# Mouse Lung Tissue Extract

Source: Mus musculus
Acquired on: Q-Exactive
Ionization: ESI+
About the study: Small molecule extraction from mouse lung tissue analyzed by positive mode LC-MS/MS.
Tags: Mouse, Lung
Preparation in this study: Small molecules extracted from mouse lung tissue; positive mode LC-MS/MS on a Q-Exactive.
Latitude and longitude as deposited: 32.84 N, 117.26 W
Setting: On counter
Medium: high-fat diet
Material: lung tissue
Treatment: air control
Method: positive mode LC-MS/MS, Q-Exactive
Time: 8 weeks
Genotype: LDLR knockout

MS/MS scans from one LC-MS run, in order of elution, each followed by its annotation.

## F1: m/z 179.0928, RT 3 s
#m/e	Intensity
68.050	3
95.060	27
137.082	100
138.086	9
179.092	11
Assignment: Ion formula C8H11N4O+; adduct and structure open. Confidence 1.00.
Peak assignments: 95.060 = C5H7N2+ (C3H4N2O lost); 137.082 = C6H9N4+ (C2H2O lost); 179.092 = C8H11N4O+ precursor

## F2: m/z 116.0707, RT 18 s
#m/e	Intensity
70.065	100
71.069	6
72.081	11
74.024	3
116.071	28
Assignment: Ion formula C5H10NO2+; adduct and structure open. Possibly formed in the source. Confidence 1.00.
Peak assignments: 70.065 = C4H8N+ (CH2O2 lost); 72.081 = C4H10N+ (CO2 lost); 116.071 = C5H10NO2+ precursor

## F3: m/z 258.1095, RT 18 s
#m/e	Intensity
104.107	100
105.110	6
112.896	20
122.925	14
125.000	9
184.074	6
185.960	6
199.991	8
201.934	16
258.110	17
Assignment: Ion formula C8H21NO6P+; adduct and structure open. Likely class: Glycerophospholipids. Confidence 1.00.
Peak assignments: 104.107 = C5H14NO+; 125.000 = C2H6O4P+; 184.074 = C5H15NO4P+ (C3H6O2 lost); 258.110 = C8H21NO6P+ precursor

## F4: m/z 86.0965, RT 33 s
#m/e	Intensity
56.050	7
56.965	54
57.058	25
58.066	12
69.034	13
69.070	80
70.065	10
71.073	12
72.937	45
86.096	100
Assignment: Ion formula C5H12N+; adduct and structure open. Possibly formed in the source. Confidence 1.00.
Peak assignments: 56.050 = C3H6N+ (C2H6 lost); 58.066 = C3H8N+ (C2H4 lost); 69.070 = C5H9+ (NH3 lost); 70.065 = C4H8N+ (CH4 lost); 86.096 = C5H12N+ precursor

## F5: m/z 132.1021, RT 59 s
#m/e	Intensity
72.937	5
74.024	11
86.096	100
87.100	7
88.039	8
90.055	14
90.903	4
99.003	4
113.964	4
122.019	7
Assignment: Likely formula C6H13NO2 ([M+H]+, ion C6H14NO2+). Likely class: Carboxylic acids and derivatives. Confidence 0.96.
Peak assignments: 74.024 = C2H4NO2+ (C4H10 lost); 86.096 = C5H12N+ (CH2O2 lost); 88.039 = C3H6NO2+ (C3H8 lost); 90.055 = C3H8NO2+ (C3H6 lost)
Possible structures for C6H13NO2 [M+H]+ (probability): 0.29 Leucine, CC(C)CC(N)C(=O)O; 0.13 Isoleucine, CCC(C)C(N)C(=O)O; 0.03 Norleucine, CCCCC(N)C(=O)O; 0.55 none of these

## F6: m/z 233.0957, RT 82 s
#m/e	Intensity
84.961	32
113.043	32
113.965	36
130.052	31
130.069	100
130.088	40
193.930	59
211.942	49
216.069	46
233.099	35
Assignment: Likely formula C9H16N2O3S ([M+H]+, ion C9H17N2O3S+). Likely class: Carboxylic acids and derivatives. Confidence 0.95.
Peak assignments: 113.043 = C6H9S+; 113.965 = C3NO2S+; 130.069 = C6H12NS+; 216.069 = C9H14NO3S+ (NH3 lost)
Possible structures for C9H16N2O3S [M+H]+ (probability): 0.13 CCCC1NC(C(=O)NCC(=O)O)CS1 (in silico); 0.03 CC(C)C1NC(C(=O)NCC(=O)O)CS1 (in silico); 0.84 none of these

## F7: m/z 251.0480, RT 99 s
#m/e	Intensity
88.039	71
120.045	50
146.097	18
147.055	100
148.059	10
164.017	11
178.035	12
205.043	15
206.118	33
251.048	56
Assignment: Likely formula C11H10N2O3S ([M+H]+, ion C11H11N2O3S+). Confidence 0.90.
Peak assignments: 88.039 = C3H6NO2+; 120.045 = C7H6NO+; 147.055 = C8H7N2O+; 164.017 = C8H6NOS+ (C3H5NO2 lost); 205.043 = C10H9N2OS+ (CH2O2 lost); 251.048 = C11H11N2O3S+ precursor

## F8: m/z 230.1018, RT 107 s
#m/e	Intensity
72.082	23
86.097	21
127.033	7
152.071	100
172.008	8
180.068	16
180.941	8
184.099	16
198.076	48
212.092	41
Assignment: Likely formula C10H15NO5 ([M+H]+, ion C10H16NO5+). Confidence 0.96.
Peak assignments: 72.082 = C4H10N+; 86.097 = C5H12N+; 152.071 = C8H10NO2+ (C2H6O3 lost); 198.076 = C9H12NO4+ (CH4O lost); 212.092 = C10H14NO4+ (H2O lost)

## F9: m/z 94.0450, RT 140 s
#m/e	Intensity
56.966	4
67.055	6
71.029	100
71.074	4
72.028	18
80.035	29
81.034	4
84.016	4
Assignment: Unassigned.

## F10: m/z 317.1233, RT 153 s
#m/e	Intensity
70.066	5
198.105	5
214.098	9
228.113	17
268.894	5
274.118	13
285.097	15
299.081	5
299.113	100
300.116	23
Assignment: Likely formula C15H16N4O4 ([M+H]+, ion C15H17N4O4+). Likely class: Pteridines and derivatives. Confidence 0.93.
Peak assignments: 70.066 = C4H8N+; 214.098 = C12H12N3O+; 228.113 = C13H14N3O+ (C2H3NO3 lost); 274.118 = C14H16N3O3+ (HNCO lost); 285.097 = C14H13N4O3+ (CH4O lost); 299.113 = C15H15N4O3+ (H2O lost)

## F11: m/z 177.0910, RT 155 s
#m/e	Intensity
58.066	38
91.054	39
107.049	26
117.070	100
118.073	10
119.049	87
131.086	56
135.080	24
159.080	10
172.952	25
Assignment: Ion formula C11H13O2+; adduct and structure open. Confidence 1.00.
Peak assignments: 91.054 = C7H7+ (C4H6O2 lost); 107.049 = C7H7O+ (C4H6O lost); 117.070 = C9H9+ (C2H4O2 lost); 119.049 = C8H7O+ (C3H6O lost); 131.086 = C10H11+ (CH2O2 lost); 135.080 = C9H11O+ (C2H2O lost); 159.080 = C11H11O+ (H2O lost)

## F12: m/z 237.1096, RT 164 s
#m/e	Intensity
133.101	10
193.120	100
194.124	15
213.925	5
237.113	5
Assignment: Ion formula C11H18NaO4+; adduct and structure open. Confidence 0.93.
Peak assignments: 133.101 = C10H13+; 193.120 = C10H18NaO2+ (CO2 lost)

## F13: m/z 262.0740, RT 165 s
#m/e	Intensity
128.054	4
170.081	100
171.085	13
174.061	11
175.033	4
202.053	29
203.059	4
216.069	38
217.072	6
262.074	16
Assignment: Ion formula C10H16NO5S+; adduct and structure open. Likely class: Carboxylic acids and derivatives. Confidence 0.97.
Peak assignments: 170.081 = C8H12NO3+ (C2H4O2S lost); 202.053 = C8H12NO3S+ (C2H4O2 lost); 216.069 = C9H14NO3S+ (CH2O2 lost); 262.074 = C10H16NO5S+ precursor
Possible structures for C10H17NO6S [M+H-H2O]+ (probability): 0.06 O=C(O)CCCC(NC(CCS)C(=O)O)C(=O)O; 0.04 CSCCC(NC(CCC(=O)O)C(=O)O)C(=O)O; 0.90 none of these

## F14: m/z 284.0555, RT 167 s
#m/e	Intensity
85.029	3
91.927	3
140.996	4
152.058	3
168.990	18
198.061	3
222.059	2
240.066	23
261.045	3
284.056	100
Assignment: Ion formula C10H15NNaO5S+; adduct and structure open. Another ion of the same compound would help confirm this. Confidence 0.95.
Peak assignments: 85.029 = C4H5O2+; 240.066 = C9H15NNaO3S+ (CO2 lost); 284.056 = C10H15NNaO5S+ precursor

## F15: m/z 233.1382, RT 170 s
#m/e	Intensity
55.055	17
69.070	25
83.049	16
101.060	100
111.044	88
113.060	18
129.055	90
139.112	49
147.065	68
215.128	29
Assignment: Likely formula C11H20O5 ([M+H]+, ion C11H21O5+). Confidence 0.89.
Peak assignments: 55.055 = C4H7+; 69.070 = C5H9+; 83.049 = C5H7O+; 101.060 = C5H9O2+; 111.044 = C6H7O2+; 113.060 = C6H9O2+; 129.055 = C6H9O3+; 139.112 = C9H15O+ (C2H6O4 lost); 147.065 = C6H11O4+ (C5H10O lost); 215.128 = C11H19O4+ (H2O lost)
Possible structures for C11H20O5 [M+H]+ (probability): 0.45 neopentyl glycol adipate, CC(C)(CO)COC(=O)CCCCC(=O)O; 0.55 none of these

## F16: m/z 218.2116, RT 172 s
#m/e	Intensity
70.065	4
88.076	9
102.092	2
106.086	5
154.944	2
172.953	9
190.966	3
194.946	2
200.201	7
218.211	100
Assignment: Ion formula C12H28NO2+; adduct and structure open. Confidence 0.98.
Peak assignments: 200.201 = C12H26NO+ (H2O lost); 218.211 = C12H28NO2+ precursor

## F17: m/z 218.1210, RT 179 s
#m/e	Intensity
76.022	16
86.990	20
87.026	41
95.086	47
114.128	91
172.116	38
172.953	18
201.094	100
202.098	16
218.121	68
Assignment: Likely formula C10H19NO2S ([M+H]+, ion C10H20NO2S+). Confidence 0.98.
Peak assignments: 76.022 = C2H6NS+; 86.990 = C3H3OS+; 87.026 = C4H7S+; 95.086 = C7H11+; 114.128 = C7H16N+; 172.116 = C9H18NS+ (CH2O2 lost); 201.094 = C10H17O2S+ (NH3 lost); 218.121 = C10H20NO2S+ precursor
Possible structures for C10H19NO2S [M+H]+ (probability): 0.38 2-hexyl-1,3-thiazolidine-4-carboxylic acid, CCCCCCC1NC(C(=O)O)CS1; 0.62 none of these

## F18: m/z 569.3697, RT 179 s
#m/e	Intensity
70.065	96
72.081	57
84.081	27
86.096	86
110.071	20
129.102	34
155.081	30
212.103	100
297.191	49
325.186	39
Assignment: Likely formula C27H48N6O7 ([M+H]+, ion C27H49N6O7+). Likely class: Polypeptides. Confidence 0.94.
Peak assignments: 70.065 = C4H8N+; 72.081 = C4H10N+; 84.081 = C5H10N+; 86.096 = C5H12N+; 110.071 = C5H8N3+; 129.102 = C6H13N2O+; 155.081 = C7H11N2O2+; 212.103 = C9H14N3O3+; 325.186 = C15H25N4O4+

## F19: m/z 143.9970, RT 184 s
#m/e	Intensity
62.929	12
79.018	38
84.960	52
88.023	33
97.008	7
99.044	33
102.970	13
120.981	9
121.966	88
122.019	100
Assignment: Unassigned.

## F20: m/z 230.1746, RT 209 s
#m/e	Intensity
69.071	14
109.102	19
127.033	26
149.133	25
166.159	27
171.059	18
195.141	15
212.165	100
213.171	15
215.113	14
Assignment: Likely formula C12H23NO3 ([M+H]+, ion C12H24NO3+). Likely class: Fatty Acyls. Confidence 0.93.
Peak assignments: 69.071 = C5H9+; 109.102 = C8H13+; 149.133 = C11H17+ (CH7NO3 lost); 166.159 = C11H20N+ (CH2O2 + H2O lost); 212.165 = C12H22NO2+ (H2O lost)
Possible structures for C12H23NO3 [M+H]+ (probability): 0.21 12-amino-12-oxododecanoic acid, NC(=O)CCCCCCCCCCC(=O)O (in silico); 0.79 none of these

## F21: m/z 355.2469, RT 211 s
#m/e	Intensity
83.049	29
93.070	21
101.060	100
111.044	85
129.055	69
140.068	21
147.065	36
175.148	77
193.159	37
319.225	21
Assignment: Level 3: related to the [M+H]+ ion of a known compound, CCC=CCC(O)C=CC1C(O)CC2OC(=CCCCC(=O)O)CC21, with +H4 (+4.0313 Da). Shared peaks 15, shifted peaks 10. So [M+H]+ of C20H34O5. The formula is firmer than the structure.
Peak assignments: 83.049 = C5H7O+; 93.070 = C7H9+; 101.060 = C5H9O2+; 111.044 = C6H7O2+; 129.055 = C6H9O3+; 147.065 = C6H11O4+; 175.148 = C13H19+; 319.225 = C20H31O3+ (2 H2O lost)

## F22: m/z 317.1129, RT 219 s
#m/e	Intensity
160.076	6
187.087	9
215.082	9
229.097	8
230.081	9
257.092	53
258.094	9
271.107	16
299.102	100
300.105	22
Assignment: Likely formula C16H16N2O5 ([M+H]+, ion C16H17N2O5+). Confidence 0.77.
Peak assignments: 160.076 = C10H10NO+; 187.087 = C11H11N2O+; 215.082 = C12H11N2O2+; 229.097 = C13H13N2O2+ (C3H4O3 lost); 230.081 = C13H12NO3+ (C3H5NO2 lost); 257.092 = C14H13N2O3+ (C2H4O2 lost); 271.107 = C15H15N2O3+ (CH2O2 lost); 299.102 = C16H15N2O4+ (H2O lost)

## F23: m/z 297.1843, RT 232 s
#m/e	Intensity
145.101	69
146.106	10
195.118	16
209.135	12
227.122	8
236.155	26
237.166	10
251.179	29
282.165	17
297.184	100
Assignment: Ion formula C20H25O2+; adduct and structure open. Confidence 1.00.
Peak assignments: 145.101 = C11H13+; 195.118 = C15H15+; 237.166 = C18H21+ (C2H4O2 lost); 251.179 = C19H23+ (CH2O2 lost); 297.184 = C20H25O2+ precursor

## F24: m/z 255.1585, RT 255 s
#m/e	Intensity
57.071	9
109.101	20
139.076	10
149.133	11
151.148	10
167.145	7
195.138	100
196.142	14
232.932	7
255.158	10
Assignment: Ion formula C14H23O4+; adduct and structure open. Confidence 0.99.
Peak assignments: 57.071 = C4H9+; 109.101 = C8H13+; 139.076 = C8H11O2+; 149.133 = C11H17+; 151.148 = C11H19+; 195.138 = C12H19O2+ (C2H4O2 lost); 255.158 = C14H23O4+ precursor

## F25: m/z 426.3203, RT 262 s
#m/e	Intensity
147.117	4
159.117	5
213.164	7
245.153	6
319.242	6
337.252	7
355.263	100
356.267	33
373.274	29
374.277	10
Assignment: Level 2: cholic acid | C24H40O5 | [M+NH4]+ | C1C2C(C(O)CC3CC(O)CCC32C)C2CCC(C(C)CCC(=O)O)C2(C)C1O.
Peak assignments: 147.117 = C11H15+; 159.117 = C12H15+; 213.164 = C16H21+; 337.252 = C24H33O+ (H11NO4 lost); 355.263 = C24H35O2+ (H9NO3 lost); 373.274 = C24H37O3+ (2 H2O + NH3 lost)

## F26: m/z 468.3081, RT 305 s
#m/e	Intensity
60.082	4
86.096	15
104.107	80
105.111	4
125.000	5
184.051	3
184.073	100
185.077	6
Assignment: Lipid: LPC 14:0 (C22H46NO7P, [M+H]+). The spectrum gives chain length, not branching or attachment site.
Peak assignments: 60.082 = C3H10N+; 86.096 = C5H12N+; 104.107 = C5H14NO+; 125.000 = C2H6O4P+; 184.073 = C5H15NO4P+

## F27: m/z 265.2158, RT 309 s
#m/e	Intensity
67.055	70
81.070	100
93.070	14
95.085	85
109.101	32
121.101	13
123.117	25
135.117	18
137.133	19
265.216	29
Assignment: Ion formula C17H29O2+; adduct and structure open. Confidence 1.00.
Peak assignments: 67.055 = C5H7+; 81.070 = C6H9+; 93.070 = C7H9+; 95.085 = C7H11+; 109.101 = C8H13+; 121.101 = C9H13+; 123.117 = C9H15+; 135.117 = C10H15+; 137.133 = C10H17+; 265.216 = C17H29O2+ precursor

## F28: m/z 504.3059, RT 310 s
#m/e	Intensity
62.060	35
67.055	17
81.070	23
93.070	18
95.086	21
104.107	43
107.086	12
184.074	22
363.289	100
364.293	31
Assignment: Ion formula C25H47NO7P+; adduct and structure open. Likely class: Glycerophospholipids. Confidence 1.00.
Peak assignments: 62.060 = C2H8NO+; 67.055 = C5H7+; 81.070 = C6H9+; 93.070 = C7H9+; 95.086 = C7H11+; 104.107 = C5H14NO+; 107.086 = C8H11+; 184.074 = C5H15NO4P+; 363.289 = C23H39O3+

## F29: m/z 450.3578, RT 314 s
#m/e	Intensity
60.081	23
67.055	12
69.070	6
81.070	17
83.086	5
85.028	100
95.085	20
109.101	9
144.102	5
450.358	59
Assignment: Ion formula C27H48NO4+; adduct and structure open. Likely class: Fatty Acyls. Confidence 1.00.
Peak assignments: 60.081 = C3H10N+; 67.055 = C5H7+; 69.070 = C5H9+; 81.070 = C6H9+; 83.086 = C6H11+; 85.028 = C4H5O2+; 95.085 = C7H11+; 109.101 = C8H13+; 144.102 = C7H14NO2+; 450.358 = C27H48NO4+ precursor

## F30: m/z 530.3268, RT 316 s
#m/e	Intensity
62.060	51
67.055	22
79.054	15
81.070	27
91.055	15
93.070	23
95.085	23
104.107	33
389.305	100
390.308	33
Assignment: Ion formula C27H49NO7P+; adduct and structure open. Likely class: Glycerophospholipids. Confidence 0.97.
Peak assignments: 62.060 = C2H8NO+; 67.055 = C5H7+; 79.054 = C6H7+; 81.070 = C6H9+; 91.055 = C7H7+; 93.070 = C7H9+; 95.085 = C7H11+; 104.107 = C5H14NO+; 389.305 = C25H41O3+

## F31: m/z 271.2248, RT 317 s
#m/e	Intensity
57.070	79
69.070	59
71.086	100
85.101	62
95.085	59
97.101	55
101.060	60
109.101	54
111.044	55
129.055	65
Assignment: Ion formula C16H31O3+; adduct and structure open. Confidence 0.98.
Peak assignments: 57.070 = C4H9+; 69.070 = C5H9+; 71.086 = C5H11+; 85.101 = C6H13+; 95.085 = C7H11+; 97.101 = C7H13+; 101.060 = C5H9O2+; 109.101 = C8H13+; 111.044 = C6H7O2+; 129.055 = C6H9O3+

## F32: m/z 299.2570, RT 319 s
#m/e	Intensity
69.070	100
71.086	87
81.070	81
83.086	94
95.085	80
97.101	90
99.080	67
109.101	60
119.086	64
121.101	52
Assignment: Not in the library, but it fragments like FA 18:3;O offset by +4.0313 = +H4. 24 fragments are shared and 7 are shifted. Ion C18H35O3+, neutral C18H34O3. Treat the relationship as a lead only.
Peak assignments: 69.070 = C5H9+; 71.086 = C5H11+; 81.070 = C6H9+; 83.086 = C6H11+; 95.085 = C7H11+; 97.101 = C7H13+; 99.080 = C6H11O+; 109.101 = C8H13+; 119.086 = C9H11+; 121.101 = C9H13+

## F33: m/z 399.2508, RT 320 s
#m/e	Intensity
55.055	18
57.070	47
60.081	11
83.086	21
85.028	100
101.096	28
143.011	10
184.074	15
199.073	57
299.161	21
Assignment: C18H39O7P, seen as [M+H]+; assigned to Tri(butoxyethyl)phosphate, CCCCOCCOP(=O)(OCCOCCCC)OCCOCCCC. Confidence 0.92.
Peak assignments: 55.055 = C4H7+; 57.070 = C4H9+; 83.086 = C6H11+; 85.028 = C4H5O2+; 101.096 = C6H13O+; 143.011 = C2H8O5P+; 199.073 = C6H16O5P+; 299.161 = C12H28O6P+
Possible structures for C18H39O7P [M+H]+ (probability): 0.92 Tri(butoxyethyl)phosphate, CCCCOCCOP(=O)(OCCOCCCC)OCCOCCCC; 0.08 none of these

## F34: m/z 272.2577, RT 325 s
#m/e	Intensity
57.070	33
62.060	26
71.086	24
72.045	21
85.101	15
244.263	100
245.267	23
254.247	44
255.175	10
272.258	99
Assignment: Ion formula C16H34NO2+; adduct and structure open. Confidence 1.00.
Peak assignments: 57.070 = C4H9+; 62.060 = C2H8NO+; 71.086 = C5H11+; 72.045 = C3H6NO+; 85.101 = C6H13+; 244.263 = C15H34NO+ (CO lost); 254.247 = C16H32NO+ (H2O lost); 272.258 = C16H34NO2+ precursor

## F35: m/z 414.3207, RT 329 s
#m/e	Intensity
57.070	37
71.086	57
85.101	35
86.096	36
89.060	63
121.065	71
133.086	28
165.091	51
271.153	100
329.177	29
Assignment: Ion formula C23H44NO5+; adduct and structure open. Confidence 1.00.
Peak assignments: 57.070 = C4H9+; 71.086 = C5H11+; 85.101 = C6H13+; 121.065 = C8H9O+; 165.091 = C10H13O2+; 271.153 = C14H23O5+

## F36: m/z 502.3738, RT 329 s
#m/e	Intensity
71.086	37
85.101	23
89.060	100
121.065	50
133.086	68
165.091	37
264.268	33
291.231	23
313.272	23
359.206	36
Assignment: Ion formula C27H52NO7+; adduct and structure open. Likely class: Benzene and substituted derivatives. Confidence 1.00.
Peak assignments: 71.086 = C5H11+; 85.101 = C6H13+; 121.065 = C8H9O+; 165.091 = C10H13O2+; 264.268 = C18H34N+; 313.272 = C19H37O3+; 359.206 = C18H31O7+

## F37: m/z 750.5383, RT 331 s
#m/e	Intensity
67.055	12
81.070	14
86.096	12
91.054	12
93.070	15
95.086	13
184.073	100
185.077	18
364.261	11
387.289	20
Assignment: Ion formula C43H77NO7P+; adduct and structure open. Likely class: Glycerophospholipids. Confidence 0.95.
Peak assignments: 67.055 = C5H7+; 81.070 = C6H9+; 86.096 = C5H12N+; 91.054 = C7H7+; 93.070 = C7H9+; 95.086 = C7H11+; 184.073 = C5H15NO4P+; 387.289 = C25H39O3+

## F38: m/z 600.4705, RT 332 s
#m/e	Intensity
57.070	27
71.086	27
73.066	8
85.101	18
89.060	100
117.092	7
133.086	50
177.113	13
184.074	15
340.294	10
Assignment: Ion formula C30H66NO10+; adduct and structure open. Likely class: Organooxygen compounds. Confidence 1.00.
Peak assignments: 57.070 = C4H9+; 71.086 = C5H11+; 73.066 = C4H9O+; 85.101 = C6H13+; 89.060 = C4H9O2+; 117.092 = C6H13O2+; 133.086 = C6H13O3+; 177.113 = C8H17O4+
